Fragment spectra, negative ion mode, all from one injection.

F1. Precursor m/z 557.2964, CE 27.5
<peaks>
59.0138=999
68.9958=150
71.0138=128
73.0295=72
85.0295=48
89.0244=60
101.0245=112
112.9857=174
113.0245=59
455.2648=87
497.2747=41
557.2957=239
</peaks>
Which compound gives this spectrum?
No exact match. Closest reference: a known compound, C=C1C(OC2OC(CO)C(O)C(O)C2O)CC2C(C)(C)C(O)CCC2(C)C1CCC(C)=CCOC(=O)CC(=O)O ([M-H]- 569.2967), shifted by -12.0000 (-C). That gives C28H46O11 ([M-H]-). The formula is firmer than the structure.
Fragment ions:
  557.2957 = C28H45O11- (precursor)
  113.0245 = C5H5O3-
  101.0245 = C4H5O3-
  89.0244 = C3H5O3-
  85.0295 = C4H5O2-
  73.0295 = C3H5O2-
  71.0138 = C3H3O2-
  59.0138 = C2H3O2-

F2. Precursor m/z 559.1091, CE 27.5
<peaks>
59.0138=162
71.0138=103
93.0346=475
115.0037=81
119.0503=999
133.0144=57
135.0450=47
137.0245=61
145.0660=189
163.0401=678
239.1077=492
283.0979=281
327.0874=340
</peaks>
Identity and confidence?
Tentative composition C26H23O14-.
Fragment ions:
  327.0874 = C18H15O6-
  283.0979 = C17H15O4-
  239.1077 = C16H15O2-
  163.0401 = C9H7O3-
  145.0660 = C10H9O-
  137.0245 = C7H5O3-
  135.0450 = C8H7O2-
  133.0144 = C4H5O5-
  119.0503 = C8H7O-
  115.0037 = C4H3O4-
  93.0346 = C6H5O-
  71.0138 = C3H3O2-
  59.0138 = C2H3O2-

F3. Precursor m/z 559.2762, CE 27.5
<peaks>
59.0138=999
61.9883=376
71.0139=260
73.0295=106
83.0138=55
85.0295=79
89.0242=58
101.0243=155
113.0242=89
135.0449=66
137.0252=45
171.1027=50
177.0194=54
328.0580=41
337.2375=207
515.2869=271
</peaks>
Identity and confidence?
The ion is C27H43O12-.
Fragment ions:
  515.2869 = C26H43O10- (CO2 lost)
  177.0194 = C9H5O4-
  171.1027 = C9H15O3-
  137.0252 = C7H5O3-
  135.0449 = C8H7O2-
  113.0242 = C5H5O3-
  101.0243 = C4H5O3-
  89.0242 = C3H5O3-
  85.0295 = C4H5O2-
  83.0138 = C4H3O2-
  73.0295 = C3H5O2-
  71.0139 = C3H3O2-
  59.0138 = C2H3O2-

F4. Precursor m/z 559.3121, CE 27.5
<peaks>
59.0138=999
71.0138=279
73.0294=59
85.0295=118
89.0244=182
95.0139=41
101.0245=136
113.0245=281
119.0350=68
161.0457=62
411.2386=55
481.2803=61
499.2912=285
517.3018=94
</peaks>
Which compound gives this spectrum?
Level 3: related to the [M-H]- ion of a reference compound, CC(=O)OC(COC1OC(CO)C(O)C(O)C1O)C1(C)C=C2CCC3C(C)(C)C(O)CCC3(C)C2CC1, with +H2O2 (+34.0055 Da). Formula C28H48O11, [M-H]-. The scaffold is a hypothesis.
Fragment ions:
  499.2912 = C26H43O9- (C2H4O2 lost)
  161.0457 = C6H9O5-
  119.0350 = C4H7O4-
  113.0245 = C5H5O3-
  101.0245 = C4H5O3-
  95.0139 = C5H3O2-
  89.0244 = C3H5O3-
  85.0295 = C4H5O2-
  73.0294 = C3H5O2-
  71.0138 = C3H3O2-
  59.0138 = C2H3O2-

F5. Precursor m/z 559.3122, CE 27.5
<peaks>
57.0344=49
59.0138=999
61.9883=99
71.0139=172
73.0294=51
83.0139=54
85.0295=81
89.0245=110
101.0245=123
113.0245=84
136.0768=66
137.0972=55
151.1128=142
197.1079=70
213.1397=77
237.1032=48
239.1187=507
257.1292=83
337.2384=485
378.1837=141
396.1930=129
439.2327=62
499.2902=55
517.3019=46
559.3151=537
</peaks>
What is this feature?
The ion is C28H47O11-.
Fragment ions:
  559.3151 = C28H47O11- (precursor)
  517.3019 = C26H45O10- (C2H2O lost)
  337.2384 = C20H33O4-
  151.1128 = C10H15O-
  137.0972 = C9H13O-
  113.0245 = C5H5O3-
  101.0245 = C4H5O3-
  89.0245 = C3H5O3-
  85.0295 = C4H5O2-
  83.0139 = C4H3O2-
  73.0294 = C3H5O2-
  71.0139 = C3H3O2-
  59.0138 = C2H3O2-
  57.0344 = C3H5O-

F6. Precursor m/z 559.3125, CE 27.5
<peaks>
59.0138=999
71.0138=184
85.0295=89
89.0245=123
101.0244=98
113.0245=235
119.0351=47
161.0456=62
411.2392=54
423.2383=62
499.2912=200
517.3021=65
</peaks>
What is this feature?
The ion is C28H47O11-. Class: Prenol lipids.
Fragment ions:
  517.3021 = C26H45O10- (C2H2O lost)
  499.2912 = C26H43O9- (C2H4O2 lost)
  411.2392 = C22H35O7-
  161.0456 = C6H9O5-
  119.0351 = C4H7O4-
  113.0245 = C5H5O3-
  101.0244 = C4H5O3-
  89.0245 = C3H5O3-
  85.0295 = C4H5O2-
  71.0138 = C3H3O2-
  59.0138 = C2H3O2-

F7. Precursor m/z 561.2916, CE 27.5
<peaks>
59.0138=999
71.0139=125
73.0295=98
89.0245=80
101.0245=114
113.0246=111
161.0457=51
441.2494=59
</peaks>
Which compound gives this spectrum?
The ion is C27H45O12-.
Fragment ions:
  441.2494 = C23H37O8-
  161.0457 = C6H9O5-
  113.0246 = C5H5O3-
  101.0245 = C4H5O3-
  89.0245 = C3H5O3-
  73.0295 = C3H5O2-
  71.0139 = C3H3O2-
  59.0138 = C2H3O2-

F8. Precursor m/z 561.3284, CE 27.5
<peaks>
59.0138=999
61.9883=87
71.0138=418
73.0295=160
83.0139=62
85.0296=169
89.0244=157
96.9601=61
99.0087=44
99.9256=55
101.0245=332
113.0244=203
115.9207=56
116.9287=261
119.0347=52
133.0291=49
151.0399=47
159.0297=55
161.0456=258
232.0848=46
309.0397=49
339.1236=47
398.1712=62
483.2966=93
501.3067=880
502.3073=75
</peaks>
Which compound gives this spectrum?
The ion is C28H49O11-.
Fragment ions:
  501.3067 = C26H45O9- (C2H4O2 lost)
  483.2966 = C26H43O8- (C2H6O3 lost)
  161.0456 = C6H9O5-
  159.0297 = C6H7O5-
  151.0399 = C8H7O3-
  133.0291 = C8H5O2-
  119.0347 = C4H7O4-
  113.0244 = C5H5O3-
  101.0245 = C4H5O3-
  99.0087 = C4H3O3-
  89.0244 = C3H5O3-
  85.0296 = C4H5O2-
  83.0139 = C4H3O2-
  73.0295 = C3H5O2-
  71.0138 = C3H3O2-
  59.0138 = C2H3O2-

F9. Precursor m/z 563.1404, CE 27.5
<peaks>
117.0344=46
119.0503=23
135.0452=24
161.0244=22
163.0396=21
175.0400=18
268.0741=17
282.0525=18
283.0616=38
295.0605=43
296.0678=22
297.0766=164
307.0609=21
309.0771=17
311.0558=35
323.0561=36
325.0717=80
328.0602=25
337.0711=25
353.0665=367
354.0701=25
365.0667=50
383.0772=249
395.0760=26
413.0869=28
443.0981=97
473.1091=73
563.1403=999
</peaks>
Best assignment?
O=c1cc(-c2ccc(O)cc2)oc2c(C3OC(CO)C(O)C(O)C3O)c(O)c(C3OC(CO)C(O)C3O)c(O)c12 or a close isomer (C26H28O14, [M-H]-).
Fragment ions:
  563.1403 = C26H27O14- (precursor)
  473.1091 = C23H21O11- (C3H6O3 lost)
  443.0981 = C22H19O10-
  383.0772 = C20H15O8-
  365.0667 = C20H13O7-
  353.0665 = C19H13O7-
  325.0717 = C18H13O6-
  323.0561 = C18H11O6-
  309.0771 = C18H13O5-
  297.0766 = C17H13O5-
  283.0616 = C16H11O5-
  175.0400 = C10H7O3-
  163.0396 = C9H7O3-
  161.0244 = C9H5O3-
  135.0452 = C8H7O2-
  119.0503 = C8H7O-
  117.0344 = C8H5O-
Ranked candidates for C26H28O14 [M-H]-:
  Schaftoside, O=c1cc(-c2ccc(O)cc2)oc2c(C3OCC(O)C(O)C3O)c(O)c(C3OC(CO)C(O)C(O)C3O)c(O)c12 (14%)
  Isoschaftoside, O=c1cc(-c2ccc(O)cc2)oc2c(C3OC(CO)C(O)C(O)C3O)c(O)c(C3OCC(O)C(O)C3O)c(O)c12 (11%)
  Apigenin 6-C-glucoside 8-C-arabinoside, O=c1cc(-c2ccc(O)cc2)oc2c(C3OC(CO)C(O)C3O)c(O)c(C3OC(CO)C(O)C(O)C3O)c(O)c12 (5%)
  O=c1cc(-c2ccc(O)cc2)oc2c(C3OC(CO)C(O)C(O)C3O)c(O)c(C3OC(CO)C(O)C3O)c(O)c12 (3%)
  other (67%)

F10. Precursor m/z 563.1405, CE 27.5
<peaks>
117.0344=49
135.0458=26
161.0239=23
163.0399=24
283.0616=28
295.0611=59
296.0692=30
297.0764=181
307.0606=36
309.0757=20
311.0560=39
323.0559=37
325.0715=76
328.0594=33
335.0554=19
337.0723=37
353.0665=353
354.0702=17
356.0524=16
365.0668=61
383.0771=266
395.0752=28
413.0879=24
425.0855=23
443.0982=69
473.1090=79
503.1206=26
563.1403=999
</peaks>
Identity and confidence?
O=c1cc(-c2ccc(O)cc2)oc2c(C3OC(CO)C(O)C(O)C3O)c(O)c(C3OC(CO)C(O)C3O)c(O)c12 or a close isomer (C26H28O14, [M-H]-).
Fragment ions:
  563.1403 = C26H27O14- (precursor)
  503.1206 = C24H23O12- (C2H4O2 lost)
  473.1090 = C23H21O11- (C3H6O3 lost)
  443.0982 = C22H19O10-
  413.0879 = C21H17O9-
  383.0771 = C20H15O8-
  365.0668 = C20H13O7-
  353.0665 = C19H13O7-
  337.0723 = C19H13O6-
  323.0559 = C18H11O6-
  311.0560 = C17H11O6-
  295.0611 = C17H11O5-
  283.0616 = C16H11O5-
  163.0399 = C9H7O3-
  161.0239 = C9H5O3-
  135.0458 = C8H7O2-
  117.0344 = C8H5O-
Ranked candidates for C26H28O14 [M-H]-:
  Schaftoside, O=c1cc(-c2ccc(O)cc2)oc2c(C3OCC(O)C(O)C3O)c(O)c(C3OC(CO)C(O)C(O)C3O)c(O)c12 (14%)
  Isoschaftoside, O=c1cc(-c2ccc(O)cc2)oc2c(C3OC(CO)C(O)C(O)C3O)c(O)c(C3OCC(O)C(O)C3O)c(O)c12 (11%)
  Apigenin 6-C-glucoside 8-C-arabinoside, O=c1cc(-c2ccc(O)cc2)oc2c(C3OC(CO)C(O)C3O)c(O)c(C3OC(CO)C(O)C(O)C3O)c(O)c12 (5%)
  O=c1cc(-c2ccc(O)cc2)oc2c(C3OC(CO)C(O)C(O)C3O)c(O)c(C3OC(CO)C(O)C3O)c(O)c12 (3%)
  other (67%)

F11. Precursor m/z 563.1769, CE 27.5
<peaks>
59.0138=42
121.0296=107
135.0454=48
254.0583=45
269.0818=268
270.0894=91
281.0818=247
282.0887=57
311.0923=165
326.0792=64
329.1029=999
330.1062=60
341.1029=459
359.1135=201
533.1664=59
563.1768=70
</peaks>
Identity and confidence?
Ion C27H31O13-, likely [M-H]- of C27H32O13; structure open.
Fragment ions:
  563.1768 = C27H31O13- (precursor)
  533.1664 = C26H29O12- (CH2O lost)
  359.1135 = C19H19O7-
  341.1029 = C19H17O6-
  329.1029 = C18H17O6-
  311.0923 = C18H15O5-
  281.0818 = C17H13O4-
  269.0818 = C16H13O4-
  135.0454 = C8H7O2-
  121.0296 = C7H5O2-
  59.0138 = C2H3O2-

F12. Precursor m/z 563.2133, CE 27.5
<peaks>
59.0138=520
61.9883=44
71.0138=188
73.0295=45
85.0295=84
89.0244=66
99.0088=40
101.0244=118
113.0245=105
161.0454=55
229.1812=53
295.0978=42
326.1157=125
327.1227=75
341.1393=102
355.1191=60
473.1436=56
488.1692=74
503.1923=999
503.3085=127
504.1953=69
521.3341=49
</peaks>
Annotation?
The ion is C28H35O12-.
Fragment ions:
  503.1923 = C26H31O10- (C2H4O2 lost)
  355.1191 = C20H19O6-
  341.1393 = C20H21O5-
  295.0978 = C18H15O4-
  229.1812 = C13H25O3-
  161.0454 = C6H9O5-
  113.0245 = C5H5O3-
  101.0244 = C4H5O3-
  99.0088 = C4H3O3-
  89.0244 = C3H5O3-
  85.0295 = C4H5O2-
  73.0295 = C3H5O2-
  71.0138 = C3H3O2-
  59.0138 = C2H3O2-

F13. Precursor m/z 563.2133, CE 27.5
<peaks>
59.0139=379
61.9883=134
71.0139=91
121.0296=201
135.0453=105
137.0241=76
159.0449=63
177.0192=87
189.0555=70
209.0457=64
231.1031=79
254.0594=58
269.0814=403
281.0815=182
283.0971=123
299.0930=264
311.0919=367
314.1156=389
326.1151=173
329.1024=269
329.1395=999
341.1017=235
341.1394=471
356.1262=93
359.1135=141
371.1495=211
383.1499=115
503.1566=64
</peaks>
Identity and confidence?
The ion is C28H35O12-.
Fragment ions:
  503.1566 = C25H27O11- (C3H8O lost)
  383.1499 = C22H23O6-
  359.1135 = C19H19O7-
  341.1394 = C20H21O5-
  329.1395 = C19H21O5-
  299.0930 = C17H15O5-
  231.1031 = C14H15O3-
  209.0457 = C10H9O5-
  189.0555 = C11H9O3-
  177.0192 = C9H5O4-
  159.0449 = C10H7O2-
  137.0241 = C7H5O3-
  135.0453 = C8H7O2-
  121.0296 = C7H5O2-
  71.0139 = C3H3O2-
  59.0139 = C2H3O2-

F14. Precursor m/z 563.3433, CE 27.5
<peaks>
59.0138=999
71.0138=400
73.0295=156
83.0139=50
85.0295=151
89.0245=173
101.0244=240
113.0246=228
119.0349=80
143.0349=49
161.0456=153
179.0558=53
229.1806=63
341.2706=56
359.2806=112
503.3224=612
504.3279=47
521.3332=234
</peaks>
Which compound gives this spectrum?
The ion is C28H51O11-.
Fragment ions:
  521.3332 = C26H49O10- (C2H2O lost)
  503.3224 = C26H47O9- (C2H4O2 lost)
  359.2806 = C20H39O5-
  341.2706 = C20H37O4-
  229.1806 = C13H25O3-
  179.0558 = C6H11O6-
  161.0456 = C6H9O5-
  143.0349 = C6H7O4-
  119.0349 = C4H7O4-
  113.0246 = C5H5O3-
  101.0244 = C4H5O3-
  89.0245 = C3H5O3-
  85.0295 = C4H5O2-
  83.0139 = C4H3O2-
  73.0295 = C3H5O2-
  71.0138 = C3H3O2-
  59.0138 = C2H3O2-

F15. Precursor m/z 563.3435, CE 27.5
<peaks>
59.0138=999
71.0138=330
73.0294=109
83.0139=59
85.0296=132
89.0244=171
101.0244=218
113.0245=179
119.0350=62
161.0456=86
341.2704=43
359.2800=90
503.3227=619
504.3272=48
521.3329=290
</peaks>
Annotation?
The ion is C28H51O11-.
Fragment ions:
  521.3329 = C26H49O10- (C2H2O lost)
  503.3227 = C26H47O9- (C2H4O2 lost)
  341.2704 = C20H37O4-
  161.0456 = C6H9O5-
  119.0350 = C4H7O4-
  113.0245 = C5H5O3-
  101.0244 = C4H5O3-
  89.0244 = C3H5O3-
  85.0296 = C4H5O2-
  83.0139 = C4H3O2-
  73.0294 = C3H5O2-
  71.0138 = C3H3O2-
  59.0138 = C2H3O2-

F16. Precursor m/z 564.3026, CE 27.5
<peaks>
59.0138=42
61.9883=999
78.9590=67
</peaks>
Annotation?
Not annotated.

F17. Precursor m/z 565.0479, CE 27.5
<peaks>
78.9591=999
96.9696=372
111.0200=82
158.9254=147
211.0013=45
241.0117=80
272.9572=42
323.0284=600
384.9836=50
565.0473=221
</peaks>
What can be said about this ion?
Uridine diphosphate glucose, C15H24N2O17P2, [M-H]-, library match (level 2). SMILES O1C(COP(=O)(O)OP(=O)(O)OC2OC(CO)C(O)C(O)C2O)C(O)C(O)C1n1ccc(=O)[nH]c1=O Stereochemistry is not determined. Belongs to Pyrimidine nucleotides.
Fragment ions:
  565.0473 = C15H23N2O17P2- (precursor)
  323.0284 = C9H12N2O9P-
  272.9572 = C5H7O9P2-
  211.0013 = C5H8O7P-
  111.0200 = C4H3N2O2-
  96.9696 = H2O4P-
  78.9591 = O3P-

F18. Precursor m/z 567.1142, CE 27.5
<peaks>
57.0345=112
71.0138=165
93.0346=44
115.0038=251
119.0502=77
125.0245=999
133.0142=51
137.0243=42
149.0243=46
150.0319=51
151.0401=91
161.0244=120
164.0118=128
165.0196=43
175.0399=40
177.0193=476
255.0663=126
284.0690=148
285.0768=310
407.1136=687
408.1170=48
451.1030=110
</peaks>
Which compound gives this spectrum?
Tentative composition C28H23O13-.
Fragment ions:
  407.1136 = C23H19O7-
  285.0768 = C16H13O5-
  284.0690 = C16H12O5-•
  255.0663 = C15H11O4-
  177.0193 = C9H5O4-
  175.0399 = C10H7O3-
  165.0196 = C8H5O4-
  161.0244 = C9H5O3-
  151.0401 = C8H7O3-
  149.0243 = C8H5O3-
  137.0243 = C7H5O3-
  133.0142 = C4H5O5-
  125.0245 = C6H5O3-
  119.0502 = C8H7O-
  115.0038 = C4H3O4-
  93.0346 = C6H5O-
  71.0138 = C3H3O2-
  57.0345 = C3H5O-

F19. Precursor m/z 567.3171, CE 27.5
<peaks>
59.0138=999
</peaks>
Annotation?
The ion is C30H47O10-.
Fragment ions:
  59.0138 = C2H3O2-

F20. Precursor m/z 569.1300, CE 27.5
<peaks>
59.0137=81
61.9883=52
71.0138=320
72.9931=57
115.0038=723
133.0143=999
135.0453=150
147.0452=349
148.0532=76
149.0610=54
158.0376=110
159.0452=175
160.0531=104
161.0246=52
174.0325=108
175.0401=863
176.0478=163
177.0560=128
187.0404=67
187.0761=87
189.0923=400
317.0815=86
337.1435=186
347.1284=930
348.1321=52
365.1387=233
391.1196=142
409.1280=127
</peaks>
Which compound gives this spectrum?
Ion C28H25O13-, likely [M-H]- of C28H26O13; structure open.
Fragment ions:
  391.1196 = C23H19O6-
  189.0923 = C12H13O2-
  187.0761 = C12H11O2-
  187.0404 = C11H7O3-
  177.0560 = C10H9O3-
  176.0478 = C10H8O3-•
  175.0401 = C10H7O3-
  174.0325 = C10H6O3-•
  161.0246 = C9H5O3-
  160.0531 = C10H8O2-•
  159.0452 = C10H7O2-
  158.0376 = C10H6O2-•
  149.0610 = C9H9O2-
  147.0452 = C9H7O2-
  135.0453 = C8H7O2-
  133.0143 = C4H5O5-
  115.0038 = C4H3O4-
  72.9931 = C2HO3-
  71.0138 = C3H3O2-
  59.0137 = C2H3O2-

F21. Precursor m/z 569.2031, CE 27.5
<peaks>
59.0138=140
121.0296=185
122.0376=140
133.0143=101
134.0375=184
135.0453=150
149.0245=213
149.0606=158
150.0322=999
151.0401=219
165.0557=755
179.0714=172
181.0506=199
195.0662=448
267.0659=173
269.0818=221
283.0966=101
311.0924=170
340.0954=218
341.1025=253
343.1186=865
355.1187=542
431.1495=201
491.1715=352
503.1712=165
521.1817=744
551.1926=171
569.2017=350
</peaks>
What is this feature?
Ion C30H33O11-, likely [M-H]- of C30H34O11; structure open.
Fragment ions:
  569.2017 = C30H33O11- (precursor)
  551.1926 = C30H31O10- (H2O lost)
  521.1817 = C29H29O9- (CH4O2 lost)
  503.1712 = C29H27O8- (CH6O3 lost)
  491.1715 = C28H27O8- (C2H6O3 lost)
  355.1187 = C20H19O6-
  343.1186 = C19H19O6-
  340.0954 = C19H16O6-•
  311.0924 = C18H15O5-
  269.0818 = C16H13O4-
  195.0662 = C10H11O4-
  181.0506 = C9H9O4-
  179.0714 = C10H11O3-
  165.0557 = C9H9O3-
  151.0401 = C8H7O3-
  150.0322 = C8H6O3-•
  149.0606 = C9H9O2-
  149.0245 = C8H5O3-
  135.0453 = C8H7O2-
  134.0375 = C8H6O2-•
  133.0143 = C4H5O5-
  122.0376 = C7H6O2-•
  121.0296 = C7H5O2-
  59.0138 = C2H3O2-

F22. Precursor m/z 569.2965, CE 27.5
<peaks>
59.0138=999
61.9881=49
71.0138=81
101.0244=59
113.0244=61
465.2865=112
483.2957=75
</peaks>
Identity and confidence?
Level 3: C29H46O11 | [M-H]- | C1(=C)C(OC2OC(CO)C(O)C(O)C2O)CC2C(C)(C)C(O)CCC2(C)C1CCC(C)=CCOC(=O)CC(=O)O or isomer. Class: Lipids and lipid-like molecules > Prenol lipids.
Fragment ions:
  465.2865 = C26H41O7-
  113.0244 = C5H5O3-
  101.0244 = C4H5O3-
  71.0138 = C3H3O2-
  59.0138 = C2H3O2-

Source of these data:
Species named by the depositors: Adiantum capillus-veneris
Mass spectrometer: Q Exactive
Study: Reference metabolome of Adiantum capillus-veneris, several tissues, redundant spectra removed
